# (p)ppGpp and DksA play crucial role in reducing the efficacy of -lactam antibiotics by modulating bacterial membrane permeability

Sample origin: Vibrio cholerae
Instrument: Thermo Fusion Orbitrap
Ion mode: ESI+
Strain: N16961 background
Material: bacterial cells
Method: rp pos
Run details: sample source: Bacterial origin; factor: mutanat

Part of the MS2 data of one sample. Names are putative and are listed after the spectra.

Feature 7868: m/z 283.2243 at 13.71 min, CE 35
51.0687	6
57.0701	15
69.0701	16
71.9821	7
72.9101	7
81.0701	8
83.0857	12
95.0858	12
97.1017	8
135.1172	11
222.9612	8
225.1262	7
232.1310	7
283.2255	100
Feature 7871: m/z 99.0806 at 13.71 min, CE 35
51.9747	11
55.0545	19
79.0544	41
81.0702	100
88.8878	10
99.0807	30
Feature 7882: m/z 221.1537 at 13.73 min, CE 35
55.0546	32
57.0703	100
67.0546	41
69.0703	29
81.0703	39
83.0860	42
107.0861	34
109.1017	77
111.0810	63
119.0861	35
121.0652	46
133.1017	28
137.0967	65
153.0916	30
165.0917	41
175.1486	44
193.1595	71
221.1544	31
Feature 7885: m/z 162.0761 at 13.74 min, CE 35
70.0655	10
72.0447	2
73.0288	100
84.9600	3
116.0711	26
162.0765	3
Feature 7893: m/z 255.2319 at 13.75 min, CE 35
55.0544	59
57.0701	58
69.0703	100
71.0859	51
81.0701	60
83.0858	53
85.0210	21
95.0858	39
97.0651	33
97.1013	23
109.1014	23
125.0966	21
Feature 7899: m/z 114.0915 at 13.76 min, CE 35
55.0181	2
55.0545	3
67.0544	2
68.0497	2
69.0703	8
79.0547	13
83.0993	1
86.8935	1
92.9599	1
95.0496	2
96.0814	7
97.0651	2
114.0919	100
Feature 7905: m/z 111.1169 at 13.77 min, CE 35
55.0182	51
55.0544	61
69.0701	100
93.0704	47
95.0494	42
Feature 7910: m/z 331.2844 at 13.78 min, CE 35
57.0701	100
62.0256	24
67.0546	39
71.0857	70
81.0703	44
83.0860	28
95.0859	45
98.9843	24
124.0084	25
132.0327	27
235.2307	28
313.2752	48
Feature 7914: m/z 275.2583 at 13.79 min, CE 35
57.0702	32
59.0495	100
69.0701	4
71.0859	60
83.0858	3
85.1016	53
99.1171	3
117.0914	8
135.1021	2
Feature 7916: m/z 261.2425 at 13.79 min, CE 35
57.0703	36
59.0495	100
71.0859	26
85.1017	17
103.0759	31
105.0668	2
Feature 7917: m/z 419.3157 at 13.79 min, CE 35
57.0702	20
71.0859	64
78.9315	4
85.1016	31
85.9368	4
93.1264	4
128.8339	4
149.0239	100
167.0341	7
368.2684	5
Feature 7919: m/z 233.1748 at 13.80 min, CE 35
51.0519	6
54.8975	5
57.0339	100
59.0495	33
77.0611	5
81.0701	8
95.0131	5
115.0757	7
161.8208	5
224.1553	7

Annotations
7868 (283.2243): Ion C15H32NaO3+, likely [M+Na]+ of C15H32O3; structure open. This ion alone may not settle the call.
Fragment ions: 283.2255 = C15H32NaO3+ precursor; 135.1172 = C10H15+; 97.1017 = C7H13+; 95.0858 = C7H11+; 83.0857 = C6H11+; 81.0701 = C6H9+; 69.0701 = C5H9+; 57.0701 = C4H9+
7871 (99.0806): Ion C6H11O+, likely [M+H]+ of C6H10O; structure open. Confidence 0.77.
Fragment ions: 99.0807 = C6H11O+ precursor; 81.0702 = C6H9+; 55.0545 = C4H7+
Chance of each structure for C6H10O [M+H]+: Cyclohexanone, O=C1CCCCC1 (0.12); 3-methylcyclopentanone, CC1CCC(=O)C1 (0.08); 4-hexen-3-one, CC=CC(=O)CC (0.07); other (0.73)
7882 (221.1537): Composition C14H21O2+; not identified further. Confidence 1.00.
Fragment ions: 221.1544 = C14H21O2+ precursor; 193.1595 = C13H21O+; 175.1486 = C13H19+; 165.0917 = C10H13O2+; 153.0916 = C9H13O2+; 137.0967 = C9H13O+; 133.1017 = C10H13+; 121.0652 = C8H9O+; 119.0861 = C9H11+; 111.0810 = C7H11O+; 109.1017 = C8H13+; 107.0861 = C8H11+; 83.0860 = C6H11+; 81.0703 = C6H9+; 69.0703 = C5H9+; 67.0546 = C5H7+; 57.0703 = C4H9+; 55.0546 = C4H7+
7885 (162.0761): Composition C6H12NO4+; not identified further.
Fragment ions: 162.0765 = C6H12NO4+ precursor; 116.0711 = C5H10NO2+; 73.0288 = C3H5O2+; 70.0655 = C4H8N+
7893 (255.2319): Composition C16H31O2+; not identified further.
Fragment ions: 125.0966 = C8H13O+; 109.1014 = C8H13+; 97.1013 = C7H13+; 97.0651 = C6H9O+; 95.0858 = C7H11+; 83.0858 = C6H11+; 81.0701 = C6H9+; 71.0859 = C5H11+; 69.0703 = C5H9+; 57.0701 = C4H9+; 55.0544 = C4H7+
7899 (114.0915): Composition C6H12NO+; not identified further. Confidence 1.00.
Fragment ions: 114.0919 = C6H12NO+ precursor; 97.0651 = C6H9O+; 96.0814 = C6H10N+; 79.0547 = C6H7+; 69.0703 = C5H9+; 68.0497 = C4H6N+; 67.0544 = C5H7+; 55.0545 = C4H7+; 55.0181 = C3H3O+
7905 (111.1169): Composition C8H15+; not identified further.
Fragment ions: 69.0701 = C5H9+; 55.0544 = C4H7+
7910 (331.2844): Composition C19H39O4+; not identified further.
Fragment ions: 313.2752 = C19H37O3+; 95.0859 = C7H11+; 83.0860 = C6H11+; 81.0703 = C6H9+; 71.0857 = C5H11+; 67.0546 = C5H7+; 57.0701 = C4H9+
7914 (275.2583): Ion C16H35O3+, likely [M+H]+ of C16H34O3; structure open. Confidence 0.99.
Fragment ions: 117.0914 = C6H13O2+; 85.1016 = C6H13+; 71.0859 = C5H11+; 69.0701 = C5H9+; 59.0495 = C3H7O+; 57.0702 = C4H9+
Chance of each structure for C16H34O3 [M+H]+: 1-(1-decoxypropan-2-yloxy)propan-2-ol, CCCCCCCCCCOCC(C)OCC(C)O (0.11); CC(C)CCCC(C)CCOCC(C)OCC(C)O (in silico) (0.08); other (0.81)
7916 (261.2425): Ion C15H33O3+, likely [M+H]+ of C15H32O3; structure open. Confidence 0.97.
Fragment ions: 103.0759 = C5H11O2+; 85.1017 = C6H13+; 71.0859 = C5H11+; 59.0495 = C3H7O+; 57.0703 = C4H9+
Chance of each structure for C15H32O3 [M+H]+: 1-[2-(2-methoxyethoxy)ethoxy]decane, CCCCCCCCCCOCCOCCOC (0.45); other (0.55)
7917 (419.3157): C26H43O4+ fits the precursor and fragments; [M+H]+ of C26H42O4. Structure not assigned.
Fragment ions: 167.0341 = C8H7O4+; 149.0239 = C8H5O3+; 85.1016 = C6H13+; 71.0859 = C5H11+; 57.0702 = C4H9+
7919 (233.1748): Composition C12H25O4+; not identified further.
Fragment ions: 115.0757 = C6H11O2+; 81.0701 = C6H9+; 59.0495 = C3H7O+; 57.0339 = C3H5O+
Chance of each structure: C=CCOCC(C)OCC(C)OCC(C)O as [M+H]+ (0.05); Tetrapropylene glycol, CC(O)COC(C)COC(C)COC(C)CO as [M+H-H2O]+ (0.05); other (0.90)
